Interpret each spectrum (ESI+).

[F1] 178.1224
58.0653 | 181 <C3H8N+>
59.0731 | 16
72.0443 | 22 <C3H6NO+>
72.9371 | 5
88.0214 | 5
90.9476 | 8
91.0542 | 201 <C7H7+ (C4H9NO lost)>
115.9791 | 7
119.0249 | 5
119.0491 | 486 <C8H7O+ (C3H9N lost)>
129.9513 | 10
131.9742 | 14
149.9847 | 10
178.1225 | 999 <C11H16NO+ precursor>
Annotation?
The ion is C11H16NO+. tR 336 s.
Chance of each structure for C11H16NO [M]+: (3-formylphenyl)methyl-trimethylazanium, C[N+](C)(C)Cc1cccc(C=O)c1 34% | (2-formylphenyl)methyl-trimethylazanium, C[N+](C)(C)Cc1ccccc1C=O 27% | trimethyl(phenacyl)azanium, C[N+](C)(C)CC(=O)c1ccccc1 16% | (4-formylphenyl)methyl-trimethylazanium, C[N+](C)(C)Cc1ccc(C=O)cc1 4% | not listed 19%

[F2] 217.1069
55.0544 | 96 <C4H7+>
80.9478 | 18
83.0491 | 203 <C5H7O+>
83.0854 | 16
84.0896 | 14
85.0647 | 23
89.0231 | 31
89.0596 | 141 <C4H9O2+>
101.0597 | 137 <C5H9O2+>
111.0440 | 509 <C6H7O2+>
113.0594 | 26
127.0751 | 47 <C7H11O2+ (C3H6O3 lost)>
128.8790 | 15
129.0545 | 224 <C6H9O3+ (C4H8O2 lost)>
147.0652 | 15
155.0701 | 856 <C8H11O3+ (C2H6O2 lost)>
157.0770 | 13
173.0807 | 788 <C8H13O4+ (C2H4O lost)>
182.1251 | 15
199.0965 | 84 <C10H15O4+ (H2O lost)>
217.1061 | 999 <C10H17O5+ precursor>
Identity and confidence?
The ion is C10H17O5+. tR 370 s.

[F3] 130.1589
70.0651 | 12
74.0964 | 16
78.9969 | 28
84.0443 | 44
84.0807 | 25
86.0963 | 22
88.0757 | 20
88.1120 | 863 <C5H14N+ (C3H6 lost)>
97.0075 | 220
112.0762 | 9
120.0235 | 59
130.1590 | 999 <C8H20N+ precursor>
What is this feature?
The ion is C8H20N+. tR 341 s.

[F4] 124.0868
56.0065 | 7
59.9015 | 7
80.0493 | 10 <C5H6N+ (CH4N2 lost)>
81.0447 | 11 <C4H5N2+ (C2H5N lost)>
83.0602 | 79 <C4H7N2+ (C2H3N lost)>
96.0410 | 8
96.0443 | 26
96.0806 | 11
106.0648 | 10
107.0602 | 27 <C6H7N2+ (NH3 lost)>
112.0394 | 9
124.0869 | 999 <C6H10N3+ precursor>
Which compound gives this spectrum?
The ion is C6H10N3+. tR 365 s.

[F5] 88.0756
58.0653 | 93 <C3H8N+ (CH2O lost)>
59.0597 | 149
60.0445 | 50 <C2H6NO+ (C2H4 lost)>
60.0809 | 84 <C3H10N+ (CO lost)>
70.0651 | 225 <C4H8N+ (H2O lost)>
70.1017 | 17
71.0491 | 36 <C4H7O+ (NH3 lost)>
88.0756 | 999 <C4H10NO+ precursor>
What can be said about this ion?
Ion C4H10NO+, likely [M+H]+ of C4H9NO; structure open. tR 344 s.
Chance of each structure for C4H9NO [M+H]+: Butyramide, CCCC(N)=O 14% | Isobutyramide, CC(C)C(N)=O 6% | Morpholine, C1COCCN1 5% | 3-ethylaziridin-2-ol, CCC1NC1O 4% | not listed 71%

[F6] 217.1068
55.0544 | 96 <C4H7+>
59.0493 | 15
72.0807 | 74
80.9479 | 14
83.0491 | 236 <C5H7O+>
83.0854 | 17
85.0646 | 33
87.0440 | 22
89.0232 | 30
89.0597 | 168 <C4H9O2+>
101.0596 | 160 <C5H9O2+>
111.0440 | 610 <C6H7O2+>
111.0803 | 16
113.0595 | 31
127.0754 | 58 <C7H11O2+ (C3H6O3 lost)>
129.0545 | 261 <C6H9O3+ (C4H8O2 lost)>
147.0646 | 19
155.0701 | 898 <C8H11O3+ (C2H6O2 lost)>
164.9198 | 12
173.0807 | 999 <C8H13O4+ (C2H4O lost)>
199.0963 | 87 <C10H15O4+ (H2O lost)>
217.1068 | 814 <C10H17O5+ precursor>
Which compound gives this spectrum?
The ion is C10H17O5+. tR 338 s.

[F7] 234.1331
79.9790 | 41
83.0490 | 41 <C5H7O+>
89.0596 | 92 <C4H9O2+>
96.1031 | 41
101.0593 | 47 <C5H9O2+>
111.0441 | 196 <C6H7O2+>
129.0541 | 56 <C6H9O3+>
151.1658 | 39
153.9242 | 33
155.0701 | 352 <C8H11O3+ (C2H9NO2 lost)>
173.0807 | 516 <C8H13O4+ (C2H7NO lost)>
199.0963 | 61 <C10H15O4+ (H2O + NH3 lost)>
206.0189 | 80
216.1129 | 74
217.1069 | 999 <C10H17O5+ (NH3 lost)>
Annotation?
The ion is C10H20NO5+. tR 350 s.

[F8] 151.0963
51.9403 | 54
59.0493 | 999 <C3H7O+ (C3H8O3 lost)>
59.9567 | 55
89.0596 | 573 <C4H9O2+ (C2H6O2 lost)>
90.0630 | 999
107.9598 | 85
110.0600 | 61
124.0757 | 64
129.0195 | 127
134.0030 | 96
134.0964 | 161
137.0833 | 72
140.9915 | 58
147.0305 | 70
Best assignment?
Ion C6H15O4+, likely [M+H]+ of C6H14O4; structure open. tR 328 s.
Chance of each structure for C6H14O4 [M+H]+: Triethylene glycol, OCCOCCOCCO 10% | not listed 90%

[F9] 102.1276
57.0700 | 5
58.0653 | 63 <C3H8N+ (C3H8 lost)>
60.0445 | 6
60.0809 | 13 <C3H10N+ (C3H6 lost)>
72.0807 | 31 <C4H10N+ (C2H6 lost)>
74.0600 | 37
74.0963 | 188 <C4H12N+ (C2H4 lost)>
102.1276 | 999 <C6H16N+ precursor>
What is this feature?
The ion is C6H16N+. tR 344 s.

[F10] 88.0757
58.0654 | 86 <C3H8N+ (CH2O lost)>
59.0597 | 131
60.0445 | 21 <C2H6NO+ (C2H4 lost)>
60.0810 | 74 <C3H10N+ (CO lost)>
70.0652 | 184 <C4H8N+ (H2O lost)>
71.0492 | 25 <C4H7O+ (NH3 lost)>
79.9441 | 16
88.0757 | 999 <C4H10NO+ precursor>
What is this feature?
Ion C4H10NO+, likely [M+H]+ of C4H9NO; structure open. tR 372 s.
Chance of each structure for C4H9NO [M+H]+: Butyramide, CCCC(N)=O 14% | Isobutyramide, CC(C)C(N)=O 6% | Morpholine, C1COCCN1 5% | 3-ethylaziridin-2-ol, CCC1NC1O 4% | not listed 71%

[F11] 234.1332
57.0700 | 58 <C4H9+>
63.0621 | 39
83.0491 | 70 <C5H7O+>
88.0214 | 47
89.0596 | 74 <C4H9O2+>
104.1182 | 37
108.8688 | 36
111.0440 | 271 <C6H7O2+>
116.0706 | 49
129.0546 | 83 <C6H9O3+>
155.0702 | 324 <C8H11O3+ (C2H9NO2 lost)>
173.0807 | 475 <C8H13O4+ (C2H7NO lost)>
199.0970 | 47 <C10H15O4+ (H2O + NH3 lost)>
206.0185 | 63
216.0929 | 81
217.1069 | 999 <C10H17O5+ (NH3 lost)>
What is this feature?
The ion is C10H20NO5+. tR 338 s.

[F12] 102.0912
57.0701 | 32
58.0653 | 320 <C3H8N+ (C2H4O lost)>
60.0446 | 47 <C2H6NO+ (C3H6 lost)>
60.0809 | 75 <C3H10N+ (C2H2O lost)>
72.0807 | 161 <C4H10N+ (CH2O lost)>
74.0600 | 180 <C3H8NO+ (C2H4 lost)>
74.0964 | 999 <C4H12N+ (CO lost)>
102.0913 | 568 <C5H12NO+ precursor>
Annotation?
The ion is C5H12NO+. tR 341 s.

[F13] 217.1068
55.0544 | 84 <C4H7+>
80.9477 | 16
83.0491 | 225 <C5H7O+>
85.0646 | 34
87.0440 | 36
89.0232 | 34
89.0596 | 132 <C4H9O2+>
101.0596 | 165 <C5H9O2+>
108.0806 | 30
111.0440 | 552 <C6H7O2+>
113.0594 | 21
113.8984 | 12
123.0554 | 16
127.0754 | 43 <C7H11O2+ (C3H6O3 lost)>
129.0545 | 256 <C6H9O3+ (C4H8O2 lost)>
137.0595 | 15
147.0651 | 29
151.0864 | 18
155.0701 | 999 <C8H11O3+ (C2H6O2 lost)>
173.0807 | 959 <C8H13O4+ (C2H4O lost)>
199.0963 | 97 <C10H15O4+ (H2O lost)>
200.0377 | 24
217.1068 | 879 <C10H17O5+ precursor>
What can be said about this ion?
The ion is C10H17O5+. Co-elutes with F7, which gives this ion as a fragment: possibly formed in the source. tR 348 s.

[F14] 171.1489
55.0545 | 69 <C4H7+>
57.0337 | 23
57.0700 | 60 <C4H9+>
69.0698 | 30 <C5H9+>
71.0490 | 29 <C4H7O+>
72.0443 | 485 <C3H6NO+ (C6H13N lost)>
73.0283 | 65
83.0854 | 173 <C6H11+ (C3H8N2O lost)>
88.9524 | 48
89.0708 | 677 <C3H9N2O+ (C6H10 lost)>
93.0697 | 56 <C7H9+ (C2H10N2O lost)>
95.0853 | 22
97.0074 | 96
97.0646 | 26
107.0853 | 74 <C8H11+ (CH8N2O lost)>
111.0803 | 45 <C7H11O+ (C2H8N2 lost)>
120.0234 | 46
125.0959 | 91 <C8H13O+ (CH6N2 lost)>
128.9508 | 35
129.9508 | 25
130.0080 | 56
135.0803 | 39
146.9612 | 35
147.9642 | 25
148.0183 | 112
148.9768 | 21
153.0910 | 106
171.1489 | 999 <C9H19N2O+ precursor>
Annotation?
Ion C9H19N2O+, likely [M+H]+ of C9H18N2O; structure open. tR 348 s.
Chance of each structure for C9H18N2O [M+H]+: 3-Cyclohexyl-1,1-dimethylurea, CN(C)C(=O)NC1CCCCC1 32% | not listed 68%

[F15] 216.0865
57.0552 | 29
63.9975 | 30
82.0649 | 170 <C5H8N+>
83.0489 | 61 <C5H7O+>
84.0806 | 67 <C5H10N+>
88.0392 | 90 <C3H6NO2+>
91.9333 | 36
98.0597 | 68 <C5H8NO+>
105.0947 | 29
106.0652 | 173 <C7H8N+>
110.0599 | 201 <C6H8NO+>
111.0439 | 79 <C6H7O2+>
124.0756 | 122 <C7H10NO+ (C2H4O4 lost)>
126.0913 | 179 <C7H12NO+ (C2H2O4 lost)>
126.9553 | 51
128.0704 | 136 <C6H10NO2+ (C3H4O3 lost)>
129.0542 | 97 <C6H9O3+ (C3H5NO2 lost)>
144.9657 | 60
152.0704 | 999 <C8H10NO2+ (CH2O2 + H2O lost)>
170.0809 | 513 <C8H12NO3+ (CH2O2 lost)>
174.9763 | 168
180.0653 | 679 <C9H10NO3+ (2 H2O lost)>
192.9871 | 93
198.0004 | 83
198.0759 | 143 <C9H12NO4+ (H2O lost)>
199.1335 | 30
203.2450 | 31
216.0866 | 335 <C9H14NO5+ precursor>
Which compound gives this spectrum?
Ion C9H14NO5+, likely [M+H]+ of C9H13NO5; structure open. tR 379 s.

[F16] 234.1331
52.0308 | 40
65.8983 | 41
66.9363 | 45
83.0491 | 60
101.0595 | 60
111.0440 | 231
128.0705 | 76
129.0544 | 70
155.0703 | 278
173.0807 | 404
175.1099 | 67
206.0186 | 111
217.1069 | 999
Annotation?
Unknown. tR 367 s.

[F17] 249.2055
57.0337 | 16
57.0701 | 143 <C4H9+>
59.0493 | 999 <C3H7O+>
115.1117 | 78 <C7H15O+>
116.9541 | 10
117.0908 | 33
173.1535 | 24
189.0637 | 13
What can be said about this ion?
Ion C13H29O4+, likely [M+H]+ of C13H28O4; structure open. tR 359 s.
Chance of each structure for C13H28O4 [M+H]+: Tri(propylene glycol) butyl ether, CCCCOCC(C)OCC(C)OCC(C)O 11% | 2-[2-(2-butoxypropoxy)propoxy]propan-1-ol, CCCCOC(C)COC(C)COC(C)CO 4% | 3-[3-(3-butoxypropoxy)propoxy]propan-1-ol, CCCCOCCCOCCCOCCCO 3% | not listed 82%

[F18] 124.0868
68.0494 | 16 <C4H6N+ (C2H4N2 lost)>
79.0541 | 10
80.0493 | 19 <C5H6N+ (CH4N2 lost)>
81.0446 | 19 <C4H5N2+ (C2H5N lost)>
82.0319 | 9
82.0652 | 10 <C5H8N+ (CH2N2 lost)>
83.0603 | 85 <C4H7N2+ (C2H3N lost)>
96.0443 | 40
96.0805 | 16
106.0651 | 21
107.0601 | 15 <C6H7N2+ (NH3 lost)>
112.0390 | 9
124.0868 | 999 <C6H10N3+ precursor>
What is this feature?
The ion is C6H10N3+. tR 343 s.

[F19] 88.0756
58.0652 | 65 <C3H8N+ (CH2O lost)>
59.0596 | 171
60.0445 | 40 <C2H6NO+ (C2H4 lost)>
60.0809 | 93 <C3H10N+ (CO lost)>
70.0651 | 203 <C4H8N+ (H2O lost)>
71.0490 | 36 <C4H7O+ (NH3 lost)>
83.9969 | 14
88.0756 | 999 <C4H10NO+ precursor>
Which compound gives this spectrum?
Ion C4H10NO+, likely [M+H]+ of C4H9NO; structure open. tR 333 s.
Chance of each structure for C4H9NO [M+H]+: Butyramide, CCCC(N)=O 14% | Isobutyramide, CC(C)C(N)=O 6% | Morpholine, C1COCCN1 5% | 3-ethylaziridin-2-ol, CCC1NC1O 4% | not listed 71%

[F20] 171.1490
55.0544 | 56 <C4H7+>
57.0700 | 57 <C4H9+>
69.0698 | 34 <C5H9+>
71.0490 | 24
72.0443 | 522 <C3H6NO+ (C6H13N lost)>
73.0282 | 31
79.0540 | 32 <C6H7+ (C3H12N2O lost)>
83.0854 | 184 <C6H11+ (C3H8N2O lost)>
88.9523 | 52
89.0708 | 647 <C3H9N2O+ (C6H10 lost)>
93.0696 | 49 <C7H9+ (C2H10N2O lost)>
95.0854 | 21
97.0076 | 107
101.0594 | 24
107.0854 | 65 <C8H11+ (CH8N2O lost)>
109.1008 | 24
111.0802 | 44 <C7H11O+ (C2H8N2 lost)>
120.0233 | 35
125.0960 | 60 <C8H13O+ (CH6N2 lost)>
128.9505 | 38
129.9507 | 19
130.0077 | 44
135.0802 | 36
146.9609 | 42
147.9627 | 22
148.0183 | 129
153.0906 | 66
171.1487 | 999 <C9H19N2O+ precursor>
What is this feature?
Ion C9H19N2O+, likely [M+H]+ of C9H18N2O; structure open. tR 359 s.
Chance of each structure for C9H18N2O [M+H]+: 3-Cyclohexyl-1,1-dimethylurea, CN(C)C(=O)NC1CCCCC1 33% | not listed 67%

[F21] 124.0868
57.0616 | 7
80.0493 | 7 <C5H6N+ (CH4N2 lost)>
81.0448 | 10 <C4H5N2+ (C2H5N lost)>
83.0603 | 80 <C4H7N2+ (C2H3N lost)>
96.0443 | 20
96.0806 | 8
106.0650 | 7
107.0603 | 20 <C6H7N2+ (NH3 lost)>
111.8603 | 6
112.0392 | 12
113.9438 | 7
124.0869 | 999 <C6H10N3+ precursor>
Which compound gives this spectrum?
The ion is C6H10N3+. tR 376 s.

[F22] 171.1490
55.0544 | 68 <C4H7+>
57.0337 | 21
57.0701 | 62 <C4H9+>
69.0699 | 35 <C5H9+>
72.0444 | 533 <C3H6NO+ (C6H13N lost)>
73.0284 | 59
79.0542 | 25
83.0854 | 165 <C6H11+ (C3H8N2O lost)>
88.9525 | 39
89.0709 | 731 <C3H9N2O+ (C6H10 lost)>
93.0700 | 41 <C7H9+ (C2H10N2O lost)>
95.0492 | 25
95.0855 | 31 <C7H11+ (C2H8N2O lost)>
97.0076 | 99
97.0646 | 19
107.0855 | 67 <C8H11+ (CH8N2O lost)>
111.0802 | 69 <C7H11O+ (C2H8N2 lost)>
120.0236 | 45
125.0959 | 79 <C8H13O+ (CH6N2 lost)>
128.9507 | 34
130.0079 | 35
135.0804 | 23
146.9613 | 26
147.9641 | 31
148.0185 | 106
148.0276 | 21
153.0908 | 71
171.1492 | 999 <C9H19N2O+ precursor>
Which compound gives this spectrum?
Ion C9H19N2O+, likely [M+H]+ of C9H18N2O; structure open. tR 370 s.
Chance of each structure for C9H18N2O [M+H]+: 3-Cyclohexyl-1,1-dimethylurea, CN(C)C(=O)NC1CCCCC1 32% | not listed 68%

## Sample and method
Species: Komagataella phaffii
Acquired on: Q Exactive HF
Run details: method: reverse phase, positive mode, DDA, Q Exactive HF
Data set: Komagataella phaffii metabolites RP ACN
Keywords: yeast, RP, metabolites
Repository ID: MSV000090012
